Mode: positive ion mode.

{"id": 1, "precursor": 606.5077, "charge": "1+", "peaks": {"571.470": [100, "C37H63O4+ (loss of H2O + NH3)"], "311.256": [77, "C19H35O3+"], "335.257": [59, "C21H35O3+"], "261.220": [28, "C18H29O+"], "572.472": 21, "337.271": [15, "C21H37O3+"], "589.479": [14, "C37H65O5+ (loss of NH3)"], "309.241": [13, "C19H33O3+"], "95.085": [12, "C7H11+"], "121.101": 11, "135.117": 10, "336.260": 9, "109.101": [8, "C8H13+"], "312.259": 7, "237.221": [7, "C16H29O+"], "243.208": 7, "81.070": [6, "C6H9+"], "107.085": [6, "C8H11+"], "123.116": 6, "163.146": 5, "313.273": [4, "C19H37O3+"], "149.132": 4}}
Annotation: DG 16:1_18:3, C37H64O5, [M+NH4]+; diacylglycerol by its class-specific fragments. Elutes at 1080 s.

{"id": 2, "precursor": 594.4506, "charge": "1+", "peaks": {"271.241": [100, "C20H31+"], "215.178": [48, "C16H23+"], "149.132": 44, "163.148": [42, "C12H19+"], "161.131": 40, "109.101": [39, "C8H13+"], "121.100": 35, "95.085": [33, "C7H11+"], "175.147": 32, "147.116": 32, "119.085": [31, "C9H11+"], "177.162": [29, "C13H21+"], "107.085": [29, "C8H11+"], "189.164": [28, "C14H21+"], "201.163": [27, "C15H21+"], "135.115": 23, "133.101": 21, "159.116": [20, "C12H15+"], "123.115": 17, "81.071": 16, "105.070": [16, "C8H9+"], "173.133": 15}}
Annotation: C38H60NO4+; most likely C38H56O4 as [M+NH4]+. No structure assigned. Elutes at 1083 s.

{"id": 3, "precursor": 626.5336, "charge": "1+", "peaks": {"313.273": [100, "C19H37O3+"], "353.267": [54, "C21H37O4+"], "591.494": [32, "C37H67O5+ (loss of H2O + NH3)"], "279.229": 23, "261.220": [17, "C18H29O+"], "314.274": 11, "335.257": [10, "C21H35O3+"], "592.496": 7, "354.272": 7, "109.099": 6, "95.085": [6, "C7H11+"], "243.212": 6, "99.078": 6, "163.146": 5, "135.114": 5, "81.070": [5, "C6H9+"], "239.235": 4, "147.115": 4, "233.223": 4, "161.130": 4, "151.113": 4, "227.127": 4}}
Annotation: Ion formula probably C37H72NO6+. Elutes at 1084 s.

{"id": 4, "precursor": 658.5035, "charge": "1+", "peaks": {"363.252": [100, "C22H35O4+"], "261.221": [48, "C18H29O+"], "658.502": [26, "precursor"], "121.100": 12, "135.116": 11, "641.470": 11, "364.252": 10, "107.085": [10, "C8H11+"], "497.383": [8, "C29H53O6+ (loss of C11H15N)"], "243.210": [8, "C18H27+"], "147.116": 8, "95.083": 8, "149.132": 7, "159.115": [7, "C12H15+"], "81.069": [7, "C6H9+"], "93.071": 7, "161.132": 7, "259.206": [6, "C18H27O+"], "109.099": 6, "173.130": 5, "262.223": 5, "91.053": 5}}
Annotation: C40H68NO6+; most likely C40H64O6 as [M+NH4]+. No structure assigned. Likely class: Glycerolipids. Elutes at 1088 s.

{"id": 5, "precursor": 632.5219, "charge": "1+", "peaks": {"597.485": [100, "C39H65O4+ (loss of H2O + NH3)"], "337.273": [93, "C21H37O3+"], "335.258": [82, "C21H35O3+"], "261.219": [34, "C18H29O+"], "615.495": [29, "C39H67O5+ (loss of NH3)"], "598.490": 27, "95.085": [19, "C7H11+"], "263.236": [17, "C18H31O+"], "121.102": 14, "109.100": [13, "C8H13+"], "123.117": 13, "149.131": 11, "93.070": [11, "C7H9+"], "81.071": 11, "338.275": 11, "163.148": [10, "C12H19+"], "336.263": 10, "135.117": 10, "107.085": [9, "C8H11+"], "161.131": 8, "243.209": 8, "317.243": 7}}
Annotation: DG 18:2_18:3, C39H66O5, [M+NH4]+; diacylglycerol by its class-specific fragments. Elutes at 1089 s.

{"id": 6, "precursor": 640.5241, "charge": "1+", "peaks": {"197.117": [100, "C11H17O3+"], "409.381": [83, "C30H49+"], "215.126": [58, "C11H19O4+"], "151.111": [39, "C10H15O+"], "137.132": [18, "C10H17+"], "109.100": [15, "C8H13+"], "410.385": 14, "127.111": [14, "C8H15O+"], "149.130": 13, "259.241": [12, "C19H31+"], "155.107": 11, "203.178": [11, "C15H23+"], "623.462": 10, "455.349": [10, "C30H47O3+ (loss of C11H23NO)"], "123.116": 10, "81.071": [10, "C6H9+"], "121.099": 9, "191.178": [8, "C14H23+"], "107.085": [8, "C8H11+"], "135.115": 7, "189.163": [7, "C14H21+"], "147.117": 6}}
Annotation: C41H70NO4+; most likely C41H66O4 as [M+NH4]+. No structure assigned. Likely class: Prenol lipids. Elutes at 1090 s.

{"id": 7, "precursor": 544.4562, "charge": "1+", "peaks": {"355.282": [100, "C21H39O4+ (loss of C10H23NO2)"], "383.313": [47, "C23H43O4+ (loss of C8H19NO2)"], "356.286": 14, "384.314": 9, "155.142": [8, "C10H19O+"], "127.110": [7, "C8H15O+"], "544.453": [4, "precursor"], "327.253": 3, "85.100": 2, "95.086": 2, "137.133": 1, "109.103": 1}}
Annotation: C31H62NO6+; most likely C31H58O6 as [M+NH4]+. No structure assigned. Likely class: Glycerolipids. Elutes at 1091 s.

{"id": 8, "precursor": 892.7374, "charge": "1+", "peaks": {"597.487": [100, "C39H65O4+"], "595.469": [59, "C39H63O4+"], "892.730": [35, "precursor"], "261.219": 31, "598.489": 25, "95.083": 16, "121.103": 13, "596.467": [13, "C38H62NO4+"], "875.704": 13, "263.235": [11, "C18H31O+"], "161.131": 9, "135.117": 9, "109.102": 9, "149.129": 8, "159.117": [7, "C12H15+"], "175.147": 7, "259.205": [7, "C18H27O+"], "173.131": 7, "335.260": 6, "337.275": 6, "147.117": 6, "81.069": [6, "C6H9+"]}}
Annotation: [M+NH4]+ of TG 54:8, C57H94O6 (rule-based lipid annotation). Only the total of carbons and double bonds is known. Elutes at 1091 s.

{"id": 9, "precursor": 578.5342, "charge": "1+", "peaks": {"561.507": [100, "C33H69O6+ (loss of NH3)"], "369.373": 72, "311.329": [70, "C21H43O+"], "253.288": [61, "C18H37+"], "117.090": [49, "C6H13O2+"], "85.101": [42, "C6H13+"], "169.195": 35, "99.116": [28, "C7H15+"], "175.133": [26, "C9H19O3+"], "183.212": 25, "562.507": 24, "155.179": [24, "C11H23+"], "141.164": [21, "C10H21+"], "127.148": [17, "C9H19+"], "71.087": 17, "97.101": [16, "C7H13+"], "121.102": 13, "150.055": 11, "233.175": 10, "197.223": 10, "578.534": [10, "precursor"], "139.148": [9, "C10H19+"]}}
Annotation: C33H72NO6+; most likely C33H68O6 as [M+NH4]+. No structure assigned. Likely class: Organooxygen compounds. Elutes at 1094 s.
Chance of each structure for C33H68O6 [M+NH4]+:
CCCCCCCCCCCCCCCCCCOCC(C)OCC(C)OCC(C)OCC(C)OCC(C)O: 0.10
something else: 0.90

{"id": 10, "precursor": 445.3669, "charge": "1+", "peaks": {"445.366": [100, "precursor"], "139.074": [85, "C8H11O2+"], "307.299": [56, "C21H39O+ (loss of C8H10O2)"], "289.286": 46, "193.086": [28, "C11H13O3+"], "163.149": 22, "427.392": 21, "427.355": [20, "C29H47O2+ (loss of H2O)"], "409.381": 19, "109.100": [18, "C8H13+"], "111.115": 17, "149.131": 17, "83.085": [17, "C6H11+"], "97.101": [16, "C7H13+"], "165.054": [15, "C9H9O3+"], "410.384": 14, "165.091": [13, "C10H13O2+"], "125.131": [13, "C9H17+"], "95.085": [12, "C7H11+"], "428.395": 11, "417.365": 11, "219.211": [11, "C16H27+"]}}
Annotation: Composition C29H49O3+; not identified further. Elutes at 1094 s.

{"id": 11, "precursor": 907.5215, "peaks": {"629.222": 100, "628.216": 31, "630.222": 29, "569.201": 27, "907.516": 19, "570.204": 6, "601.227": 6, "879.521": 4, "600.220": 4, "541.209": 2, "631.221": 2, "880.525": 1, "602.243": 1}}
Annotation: Unassigned. Elutes at 1098 s.

{"id": 12, "precursor": 437.3404, "charge": "1+", "peaks": {"271.242": [100, "C20H31+ (loss of C10H14O2)"], "437.339": [26, "precursor"], "149.094": 23, "163.147": [19, "C12H19+"], "161.130": 17, "201.162": [17, "C15H21+"], "175.147": 16, "272.243": 15, "149.131": 14, "177.161": 14, "109.101": [13, "C8H13+"], "121.099": 13, "189.159": 12, "107.049": [10, "C7H7O+"], "123.117": 10, "215.177": 10, "133.101": 10, "159.115": 9, "95.086": [9, "C7H11+"], "147.114": 8, "107.083": 8, "135.116": 8}}
Annotation: Composition C30H45O2+; not identified further. Likely class: Prenol lipids. Elutes at 1100 s.

{"id": 13, "precursor": 484.4493, "charge": "1+", "peaks": {"163.147": [100, "C12H19+"], "149.132": 94, "137.131": [86, "C10H17+"], "484.451": [77, "precursor"], "95.085": [76, "C7H11+"], "123.115": 68, "135.117": 62, "109.100": [61, "C8H13+"], "81.069": [56, "C6H9+"], "121.100": 53, "177.163": [51, "C13H21+"], "231.210": [47, "C17H27+"], "189.162": [47, "C14H21+"], "161.130": 44, "147.116": 44, "175.144": 43, "467.426": 38, "107.085": [38, "C8H11+"], "203.182": 37, "273.254": 37, "217.195": [35, "C16H25+"], "191.179": [30, "C14H23+"]}}
Annotation: Composition C33H58NO+; not identified further. Likely class: Prenol lipids. Elutes at 1100 s.

{"id": 14, "precursor": 512.4818, "charge": "1+", "peaks": {"149.131": 100, "81.070": [88, "C6H9+"], "95.085": [78, "C7H11+"], "109.100": 77, "121.100": 77, "477.443": [67, "C35H57+ (loss of H2O + NH3)"], "137.132": [59, "C10H17+"], "123.116": 58, "135.117": 55, "189.164": [50, "C14H21+"], "217.194": [49, "C16H25+"], "163.147": [46, "C12H19+"], "203.178": [46, "C15H23+"], "191.179": [43, "C14H23+"], "161.130": 40, "177.163": [39, "C13H21+"], "147.117": 31, "107.085": [27, "C8H11+"], "175.147": 25, "159.117": [23, "C12H15+"], "494.464": 23, "173.130": 23}}
Annotation: Composition C35H62NO+; not identified further. Elutes at 1103 s.

{"id": 15, "precursor": 658.5401, "charge": "1+", "peaks": {"363.288": [100, "C23H39O3+"], "335.257": [96, "C21H35O3+"], "623.494": 17, "641.507": 16, "261.220": [16, "C18H29O+"], "289.251": [13, "C20H33O+"], "336.259": 13, "95.086": [13, "C7H11+"], "109.100": [11, "C8H13+"], "135.117": 10, "364.293": 8, "81.070": [8, "C6H9+"], "243.212": 7, "259.204": [7, "C18H27O+"], "363.336": 6, "121.099": 6, "159.119": 6, "624.501": 6, "133.100": 5, "105.070": [5, "C8H9+"], "107.083": 5, "123.114": 5}}
Annotation: C41H72NO5+; most likely C41H68O5 as [M+NH4]+. No structure assigned. Likely class: Glycerolipids. Elutes at 1106 s.

{"id": 16, "precursor": 417.3714, "charge": "1+", "peaks": {"141.090": [100, "C8H13O2+"], "95.085": [51, "C7H11+"], "123.080": [51, "C8H11O+"], "417.369": [10, "precursor"], "109.099": 9, "389.375": [9, "C27H49O+ (loss of CO)"], "111.115": 8, "83.086": [7, "C6H11+"], "97.100": [7, "C7H13+"], "81.069": [6, "C6H9+"], "142.095": 5, "124.080": 4, "123.117": 4, "277.286": 4, "137.132": 4, "165.163": 4, "125.132": 3, "179.182": 3, "139.147": 3, "149.056": 3, "93.070": 2, "96.090": 2}}
Annotation: Ion formula probably C28H49O2+. Elutes at 1109 s.

{"id": 17, "precursor": 434.3988, "charge": "1+", "peaks": {"141.091": [100, "C8H13O2+"], "123.080": [60, "C8H11O+"], "95.085": [38, "C7H11+"], "417.372": [11, "C28H49O2+ (loss of NH3)"], "277.288": [10, "C20H37+ (loss of C8H15NO2)"], "109.100": [8, "C8H13+"], "123.116": 8, "142.093": 7, "97.100": [7, "C7H13+"], "81.071": 5, "389.372": 5, "111.116": [5, "C8H15+"], "125.133": [4, "C9H17+"], "83.086": [4, "C6H11+"], "137.132": [4, "C10H17+"], "124.083": 4, "151.150": 4, "81.034": 2, "96.088": 2, "151.112": 2, "193.196": 2, "139.148": 2}}
Annotation: C28H52NO2+; most likely C28H48O2 as [M+NH4]+. No structure assigned. Elutes at 1110 s.

{"id": 18, "precursor": 594.5084, "charge": "1+", "peaks": {"335.256": [100, "C21H35O3+"], "299.257": [96, "C18H35O3+"], "313.272": [69, "C19H37O3+"], "321.240": [64, "C20H33O3+"], "559.470": [58, "C36H63O4+ (loss of H2O + NH3)"], "337.272": [53, "C21H37O3+"], "261.220": [22, "C18H29O+"], "297.241": [17, "C18H33O3+"], "247.204": [15, "C17H27O+"], "560.472": 14, "577.477": 12, "336.260": 12, "300.259": 11, "95.085": [10, "C7H11+"], "314.276": 8, "322.246": 8, "338.275": 7, "109.101": [7, "C8H13+"], "243.211": [6, "C18H27+"], "135.115": 6, "121.100": 6, "149.130": 5}}
Annotation: Level 3: DG 33:3 | C36H64O5 | [M+NH4]+. Elutes at 1110 s.

{"id": 19, "precursor": 640.5308, "charge": "1+", "peaks": {"409.381": [100, "C30H49+"], "191.179": [53, "C14H23+"], "197.116": [52, "C11H17O3+"], "217.194": [34, "C16H25+"], "205.193": [29, "C15H25+"], "149.131": 25, "215.127": [20, "C11H19O4+"], "109.100": [20, "C8H13+"], "410.384": 15, "203.180": [10, "C15H23+"], "95.085": [8, "C7H11+"], "163.146": 8, "127.111": [8, "C8H15O+"], "135.115": 8, "219.209": 7, "123.116": 6, "107.084": 6, "155.105": [5, "C9H15O2+"], "121.101": 5, "189.164": [4, "C14H21+"], "161.132": 4, "409.440": 4}}
Annotation: C41H70NO4+; most likely C41H66O4 as [M+NH4]+. No structure assigned. Elutes at 1111 s.

{"id": 20, "precursor": 582.5077, "charge": "1+", "peaks": {"547.470": [100, "C35H63O4+ (loss of H2O + NH3)"], "311.257": [98, "C19H35O3+"], "548.471": 24, "313.178": 18, "312.259": 10, "314.181": 9, "237.220": [7, "C16H29O+"], "121.100": 5, "135.117": 4, "295.168": 4, "97.100": 4, "95.085": 3, "81.072": 3, "83.085": 2, "217.120": 2, "219.207": 2, "137.133": 2, "109.101": 2, "111.115": 2, "149.130": 2, "107.085": 1, "123.116": 1}}
Annotation: diacylglycerol; DG 16:1_16:1; C35H64O5; [M+NH4]+. Elutes at 1111 s.

{"id": 21, "precursor": 536.4658, "charge": "1+", "peaks": {"291.231": [100, "C19H31O2+"], "135.115": 13, "149.132": 10, "292.232": 9, "259.210": 5, "121.101": 4, "133.100": 4, "241.194": 3, "159.113": 3, "163.146": 3, "93.069": 3, "109.100": 3, "107.085": 3, "173.129": 2, "119.085": 2, "123.115": 2, "175.146": 2, "81.069": 2, "235.170": 2, "79.055": 2, "177.163": 2, "95.086": 2}}
Annotation: C33H62NO4+; most likely C33H58O4 as [M+NH4]+. No structure assigned. Elutes at 1112 s.

{"id": 22, "precursor": 702.6031, "charge": "1+", "peaks": {"667.563": [100, "C44H75O4+ (loss of H2O + NH3)"], "385.310": [64, "C26H41O2+"], "123.115": 52, "147.116": 45, "109.101": [45, "C8H13+"], "439.355": 36, "133.101": 35, "189.163": [34, "C14H21+"], "201.162": 33, "149.131": 32, "151.111": [32, "C10H15O+"], "668.564": 31, "685.571": [30, "C44H77O5+ (loss of NH3)"], "135.115": 29, "107.085": [28, "C8H11+"], "121.100": 27, "173.132": 26, "421.345": 23, "175.149": 23, "95.084": 23, "159.115": [22, "C12H15+"], "161.132": 22}}
Annotation: C44H80NO5+; most likely C44H76O5 as [M+NH4]+. No structure assigned. Elutes at 1125 s.
Chance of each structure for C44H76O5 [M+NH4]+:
Iristectorene B, CCCCCCCCCCCCCC(=O)OCCCC1C(=C(C)C=O)CCC(C)(O)C1(C)CCC=C(C)C(O)CC=C(C)CCC=C(C)C: 0.10
CCCCCCCCCCCCCC(=O)OC1CCC2(C)C3CCC4(C)C(C5COC(C(C)(C)O)C(O)C5)CCC4(C)C3=CCC2C1(C)C: 0.07
something else: 0.83

{"id": 23, "precursor": 622.4810, "charge": "1+", "peaks": {"271.241": [100, "C20H31+"], "215.179": [46, "C16H23+"], "149.131": 43, "161.131": 42, "109.100": [41, "C8H13+"], "163.147": [40, "C12H19+"], "135.116": 33, "175.147": 32, "107.085": [31, "C8H11+"], "121.100": 30, "95.085": [29, "C7H11+"], "147.115": 29, "177.163": [29, "C13H21+"], "201.163": [28, "C15H21+"], "189.163": [26, "C14H21+"], "159.116": [25, "C12H15+"], "119.085": [25, "C9H11+"], "123.115": 18, "81.069": [17, "C6H9+"], "187.147": [16, "C14H19+"], "145.101": [14, "C11H13+"], "133.100": 14}}
Annotation: C40H64NO4+; most likely C40H60O4 as [M+NH4]+. No structure assigned. Elutes at 1127 s.

{"id": 24, "precursor": 892.7366, "charge": "1+", "peaks": {"597.486": [100, "C39H65O4+"], "595.467": 52, "261.220": [40, "C18H29O+"], "598.491": 36, "892.730": [30, "precursor"], "263.236": [15, "C18H31O+"], "875.701": 15, "596.474": 14, "81.071": 9, "121.103": 8, "107.084": 8, "93.069": [7, "C7H9+"], "337.272": [7, "C21H37O3+"], "599.506": 7, "109.101": [6, "C8H13+"], "175.143": 6, "335.253": 6, "149.131": 6, "243.211": 5, "95.085": [5, "C7H11+"], "137.135": 5, "259.200": 5}}
Annotation: Lipid: TG 54:8 (C57H94O6, [M+NH4]+). Only the total of carbons and double bonds is known. Elutes at 1139 s.

{"id": 25, "precursor": 596.5249, "charge": "1+", "peaks": {"561.483": [100, "C36H65O4+ (loss of H2O + NH3)"], "299.257": [50, "C18H35O3+"], "337.270": 37, "313.270": 31, "323.257": [21, "C20H35O3+"], "562.486": 15, "95.086": [13, "C7H11+"], "149.130": 12, "109.100": 11, "137.130": 10, "561.546": 9, "325.274": [8, "C20H37O3+"], "561.554": 7, "81.071": 7, "177.162": [7, "C13H21+"], "300.261": 7, "311.262": 6, "263.236": [6, "C18H31O+"], "97.100": [5, "C7H13+"], "225.219": [5, "C15H29O+"], "107.085": [5, "C8H11+"], "151.075": [4, "C9H11O2+"]}}
Annotation: Fragments are those of a diacylglycerol. Mass fits DG 33:2, C36H66O5, as [M+NH4]+. Elutes at 1146 s.

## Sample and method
Source given for the study: eudicotyledons
Acquired on: Maxis II q-TOF
Preparation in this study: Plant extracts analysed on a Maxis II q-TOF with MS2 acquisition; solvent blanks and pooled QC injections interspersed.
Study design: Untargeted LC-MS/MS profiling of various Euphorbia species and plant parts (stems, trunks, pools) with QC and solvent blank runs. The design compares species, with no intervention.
Dataset: Various plant parts
Tags: Euphorbia, LC-MS
